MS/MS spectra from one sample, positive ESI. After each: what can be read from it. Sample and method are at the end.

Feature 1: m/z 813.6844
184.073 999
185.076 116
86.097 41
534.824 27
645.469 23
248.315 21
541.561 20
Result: [M+H]+ of SM 42:2;O2, C47H93N2O6P (rule-based lipid annotation). Retention time: 46.4 min.
Peaks:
- m/z 86.097 C5H12N+
- m/z 184.073 C5H15NO4P+

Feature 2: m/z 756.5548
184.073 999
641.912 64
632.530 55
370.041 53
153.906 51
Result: [M+H]+ of PC 34:3, C42H78NO8P (rule-based lipid annotation). Retention time: 46.3 min.
Peaks:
- m/z 184.073 C5H15NO4P+

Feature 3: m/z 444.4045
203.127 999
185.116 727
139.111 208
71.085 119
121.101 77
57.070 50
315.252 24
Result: The ion is C26H54NO4+. Estimated probability 1.00. Retention time: 46.4 min.
Peaks:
- m/z 57.070 C4H9+
- m/z 71.085 C5H11+
- m/z 121.101 C9H13+
- m/z 139.111 C9H15O+
- m/z 185.116 C10H17O3+
- m/z 203.127 C10H19O4+

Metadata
Species: Homo sapiens
Acquired on: Orbitrap Eclipse
Preparation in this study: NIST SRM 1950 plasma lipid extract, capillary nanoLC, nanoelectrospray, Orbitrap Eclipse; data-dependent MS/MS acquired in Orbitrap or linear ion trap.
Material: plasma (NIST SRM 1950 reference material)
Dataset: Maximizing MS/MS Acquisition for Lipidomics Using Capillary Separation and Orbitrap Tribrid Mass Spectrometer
Keywords: lipidomics, nanoLC, tribrid instrument
